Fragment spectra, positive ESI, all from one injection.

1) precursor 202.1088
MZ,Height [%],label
79.029,4,C4H3N2+ loss of C6H9N3
93.045,4,C5H5N2+ loss of C5H7N3
102.092,5,
120.056,18,C6H6N3+ loss of C4H6N2
121.064,4,
134.072,5,C7H8N3+ loss of C3H4N2
138.066,4,
160.074,10,C8H8N4+•
161.082,100,C8H9N4+ loss of C2H3N
162.090,4,
179.093,14,
202.109,33,C10H12N5+ (precursor)
Which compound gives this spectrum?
Ion formula C10H12N5+; adduct and structure open. Estimated probability 0.99. RT 720 s.

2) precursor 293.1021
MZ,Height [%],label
59.049,6,
101.060,6,
201.091,6,
229.086,20,C14H13O3+ loss of CH2O2 + H2O
231.102,5,C14H15O3+ loss of CH2O3
239.070,6,C15H11O3+ loss of 3 H2O
257.081,100,C15H13O4+ loss of 2 H2O
258.085,8,
275.092,35,C15H15O5+ loss of H2O
293.103,5,C15H17O6+ (precursor)
Identity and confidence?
[M+H]+, C15H16O6, COc1cc(O)c2c(c1)C1=CC(O)C(O)CC1(C)OC2=O, Altenuene [level 2]. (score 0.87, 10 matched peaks). RT 717 s.

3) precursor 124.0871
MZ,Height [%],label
54.034,2,C3H4N+ loss of C3H6N2
56.050,2,C3H6N+ loss of C3H4N2
68.050,1,C4H6N+ loss of C2H4N2
80.050,1,C5H6N+ loss of CH4N2
81.045,10,C4H5N2+ loss of C2H5N
82.053,10,
82.065,1,C5H8N+ loss of CH2N2
83.060,14,C4H7N2+ loss of C2H3N
95.060,1,C5H7N2+ loss of CH3N
96.068,1,
97.040,1,
97.076,3,C5H9N2+ loss of HCN
107.061,4,C6H7N2+ loss of NH3
108.081,1,
124.087,100,C6H10N3+ (precursor)
What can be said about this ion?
Ion formula C6H10N3+; adduct and structure open. Estimated probability 1.00. RT 719 s.

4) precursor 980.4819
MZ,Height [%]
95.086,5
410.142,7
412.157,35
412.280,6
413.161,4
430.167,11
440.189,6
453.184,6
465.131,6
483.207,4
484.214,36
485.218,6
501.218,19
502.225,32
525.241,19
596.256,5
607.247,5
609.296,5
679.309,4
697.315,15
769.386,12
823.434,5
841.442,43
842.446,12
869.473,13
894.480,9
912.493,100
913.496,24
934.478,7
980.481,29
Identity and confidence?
Unassigned. RT 714 s.

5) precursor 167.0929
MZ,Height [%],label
59.061,4,C2H7N2+ loss of C5H4N2O
83.060,5,C4H7N2+ loss of C3H4N2O
109.076,7,C6H9N2+ loss of CH2N2O
124.087,12,C6H10N3+ loss of HNCO
125.082,100,C5H9N4+ loss of C2H2O
126.103,6,
150.103,11,
167.093,19,C7H11N4O+ (precursor)
Best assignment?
Likely formula C7H10N4O ([M+H]+, ion C7H11N4O+). Estimated probability 0.95. RT 716 s.
Possible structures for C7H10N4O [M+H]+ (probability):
  CC(=O)Nc1nc(C)nc(C)n1 (in silico), p=6%
  CC(=O)Nc1nnc(C)c(C)n1 (in silico), p=5%
  N-[6-(methylamino)pyrimidin-4-yl]acetamide, CNc1cc(NC(C)=O)ncn1, p=4%
  none of these, p=85%

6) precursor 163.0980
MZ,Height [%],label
54.034,39,C3H4N+ loss of C5H7N3
81.045,44,C4H5N2+ loss of C4H6N2
82.053,40,
95.060,9,C5H7N2+ loss of C3H4N2
121.064,8,
122.071,100,C6H8N3+ loss of C2H3N
123.079,44,C6H9N3+•
135.104,5,
136.087,28,C7H10N3+ loss of HCN
140.082,17,
163.098,93,C8H11N4+ (precursor)
Best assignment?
Ion formula C8H11N4+; adduct and structure open. Estimated probability 1.00. RT 720 s.

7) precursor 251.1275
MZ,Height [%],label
57.034,11,C3H5O+ loss of C11H14O3
57.070,5,C4H9+ loss of C10H10O4
59.049,73,C3H7O+ loss of C11H12O3
73.029,15,C3H5O2+ loss of C11H14O2
81.070,6,C6H9+ loss of C8H10O4
95.086,11,C7H11+ loss of C7H8O4
97.065,5,C6H9O+ loss of C8H10O3
99.044,11,C5H7O2+ loss of C9H12O2
109.101,4,C8H13+ loss of C6H6O4
110.071,5,
111.081,12,C7H11O+ loss of C7H8O3
117.091,15,C6H13O2+ loss of C8H6O2
121.101,5,C9H13+ loss of C5H6O4
139.039,13,C7H7O3+ loss of C7H12O
141.055,27,C7H9O3+ loss of C7H10O
145.101,4,C11H13+ loss of C3H6O4
149.097,5,C10H13O+ loss of C4H6O3
151.039,20,C8H7O3+ loss of C6H12O
153.091,4,C9H13O2+ loss of C5H6O2
165.113,5,
167.071,5,C9H11O3+ loss of C5H8O
173.096,5,C12H13O+ loss of C2H6O3
177.091,9,C11H13O2+ loss of C3H6O2
179.070,44,C10H11O3+ loss of C4H8O
181.086,30,C10H13O3+ loss of C4H6O
191.071,4,C11H11O3+ loss of C3H8O
191.107,5,C12H15O2+ loss of C2H4O2
197.081,29,C10H13O4+ loss of C4H6
205.086,17,C12H13O3+ loss of C2H6O
205.122,5,C13H17O2+ loss of CH2O2
207.102,15,C12H15O3+ loss of C2H4O
208.110,12,C12H16O3+•
209.116,20,
210.077,4,
233.118,20,C14H17O3+ loss of H2O
251.127,100,C14H19O4+ (precursor)
Best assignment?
Likely formula C14H18O4 ([M+H]+, ion C14H19O4+). Estimated probability 0.82. RT 715 s.

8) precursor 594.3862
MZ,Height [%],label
58.066,20,C3H8N+
70.065,8,C4H8N+
86.060,13,C4H8NO+
86.096,11,C5H12N+
100.112,8,
114.055,59,C5H8NO2+
157.097,34,C7H13N2O2+
175.108,11,C7H15N2O3+
194.118,100,C11H16NO2+
199.144,14,C10H19N2O2+
212.129,12,C11H18NO3+
257.150,4,
271.166,16,C13H23N2O4+
340.224,5,C17H30N3O4+
368.255,11,C19H34N3O4+
439.292,26,
453.307,53,C23H41N4O5+ loss of C7H11NO2
454.310,9,
467.288,16,
481.302,46,C24H41N4O6+ loss of C6H11NO
482.305,4,
566.393,8,
594.387,53,C30H52N5O7+ (precursor)
Annotation?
[M+H]+ of C30H51N5O7. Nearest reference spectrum Destruxin B, C(C)(CC)C1NC(=O)C2CCCN2C(=O)C(CC(C)C)OC(=O)CCNC(=O)C(C)N(C)C(=O)C(C(C)C)N(C)C1=O; the fit is partial, so an isomer is as likely. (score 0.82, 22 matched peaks). RT 717 s.

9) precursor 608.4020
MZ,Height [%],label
58.065,23,C3H8N+
86.060,13,C4H8NO+
100.112,19,C6H14N+
114.055,49,C5H8NO2+
157.097,39,C7H13N2O2+
166.123,5,C10H16NO+
175.108,18,C7H15N2O3+
182.117,6,C10H16NO2+
184.133,5,C10H18NO2+
186.113,5,C9H16NO3+
194.118,100,C11H16NO2+
195.121,5,
212.128,10,C11H18NO3+
213.160,13,C11H21N2O2+
224.165,5,C13H22NO2+
255.171,7,C13H23N2O3+
271.166,15,C13H23N2O4+
279.206,4,C16H27N2O2+
283.165,6,C14H23N2O4+
340.223,12,C17H30N3O4+
368.255,14,C19H34N3O4+
453.308,73,C23H41N4O5+ loss of C8H13NO2
454.311,11,
481.302,68,C24H41N4O6+ loss of C7H13NO
482.306,11,
496.270,4,
608.403,53,C31H54N5O7+ (precursor)
Annotation?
Likely formula C31H53N5O7 ([M+H]+, ion C31H54N5O7+). Class: Peptidomimetics. Estimated probability 1.00. RT 719 s.
Possible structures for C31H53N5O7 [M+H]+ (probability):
  CCC(C)C1NC(=O)C2CCCN2C(=O)C(C(C)CC)OC(=O)CCNC(=O)C(C)N(C)C(=O)C(C(C)CC)N(C)C1=O, p=7%
  CCC(C)C1N=C(O)C2CCCN2C(=O)C(CC(C)C)OC(=O)CCN=C(O)C(C)N(C)C(=O)C(C(C)CC)N(C)C1=O, p=6%
  none of these, p=87%

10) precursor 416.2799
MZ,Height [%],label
58.065,12,
95.086,4,C7H11+
119.086,15,C9H11+
134.096,7,
143.083,5,
147.117,5,C11H15+
156.102,25,C8H14NO2+
161.133,11,C12H17+
163.148,8,C12H19+
168.102,21,C9H14NO2+
170.118,10,C9H16NO2+
182.081,5,C9H12NO3+
182.118,9,C10H16NO2+
200.092,75,C9H14NO4+
213.164,7,C16H21+
214.108,18,C10H16NO4+
215.111,6,
225.165,4,C17H21+ loss of C8H17NO4
302.212,8,C19H28NO2+ loss of C6H10O2
312.171,4,
326.212,13,C21H28NO2+ loss of C4H10O2
344.222,14,C21H30NO3+ loss of C4H8O
370.276,6,
374.268,8,C23H36NO3+ loss of C2H2O
380.260,18,C25H34NO2+ loss of 2 H2O
398.269,100,C25H36NO3+ loss of H2O
399.273,19,
416.280,15,C25H38NO4+ (precursor)
What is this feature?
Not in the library, but it fragments like a known compound (CCC(C)c1c(O)c(C(=O)C2C3C(C)CC(C)CC3C=CC2C2(C)OC2C)c(O)n1C) offset by -14.0157 = -CH2. So [M+H]+ of C25H37NO4. Likely change: one CH2 fewer (demethylated form or lower homolog). Treat the relationship as a lead only. RT 722 s.

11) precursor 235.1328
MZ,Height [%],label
57.070,3,C4H9+ loss of C10H10O3
95.086,3,C7H11+ loss of C7H8O3
105.070,4,C8H9+ loss of C6H10O3
111.092,3,
112.087,3,
119.086,7,C9H11+ loss of C5H8O3
122.071,3,
123.080,4,C8H11O+ loss of C6H8O2
131.086,3,C10H11+ loss of C4H8O3
133.101,4,C10H13+ loss of C4H6O3
139.039,6,C7H7O3+ loss of C7H12
142.078,4,C11H10+•
144.093,4,C11H12+•
147.080,4,C10H11O+ loss of C4H8O2
147.117,6,C11H15+ loss of C3H4O3
157.101,11,C12H13+ loss of C2H6O3
159.117,10,C12H15+ loss of C2H4O3
161.096,9,C11H13O+ loss of C3H6O2
174.068,3,C11H10O2+•
175.075,8,C11H11O2+ loss of C3H8O
175.112,11,C12H15O+ loss of C2H4O2
176.119,6,C12H16O+•
179.106,6,C11H15O2+ loss of C3H4O
185.060,4,
185.096,8,C13H13O+ loss of CH6O2
189.091,10,C12H13O2+ loss of C2H6O
189.128,12,C13H17O+ loss of CH2O2
191.070,24,C11H11O3+ loss of C3H8
191.144,5,C13H19O+ loss of CO2
193.122,7,C12H17O2+ loss of C2H2O
195.065,4,
203.107,8,C13H15O2+ loss of CH4O
206.090,3,
217.086,24,
217.123,3,C14H17O2+ loss of H2O
235.133,100,C14H19O3+ (precursor)
Annotation?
Ion formula C14H19O3+; adduct and structure open. Estimated probability 0.99. RT 714 s.
Possible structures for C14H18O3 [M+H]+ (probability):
  Phomenin B, CC=C(C)C=C(C)c1cc(OC)c(C)c(=O)o1, p=11%
  CC=C(C)C=C(C)c1oc(=O)cc(OC)c1C, p=7%
  none of these, p=82%

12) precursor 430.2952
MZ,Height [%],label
119.086,4,C9H11+
161.133,10,C12H17+
163.148,6,C12H19+
170.118,29,C9H16NO2+
182.118,27,C10H16NO2+
196.097,8,C10H14NO3+
196.133,6,C11H18NO2+
213.164,5,C16H21+
214.107,100,C10H16NO4+
215.111,6,
225.164,6,C17H21+
316.227,7,C20H30NO2+ loss of C6H10O2
340.227,10,C22H30NO2+ loss of C4H10O2
358.238,12,C22H32NO3+ loss of C4H8O
384.290,5,C25H38NO2+ loss of CH2O2
388.285,6,C24H38NO3+ loss of C2H2O
394.274,17,C26H36NO2+ loss of 2 H2O
412.285,81,C26H38NO3+ loss of H2O
413.288,14,
430.295,15,C26H40NO4+ (precursor)
What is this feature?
C26H39NO4, [M+H]+, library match (level 2). SMILES CCC(C)c1c(O)c(C(=O)C2C3C(C)CC(C)CC3C=CC2C2(C)OC2C)c(O)n1C. RT 716 s.

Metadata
Species: Alternaria
Mass spectrometer: Q Exactive
Sample metadata: extract: ethyl acetate; time: 3 weeks; material: fungal culture extract; method: C18 reverse phase, positive ESI, Q Exactive
Data set: Chemical and Genetic Fungal Diversity
Keywords: LCMS, ALTERNARIA
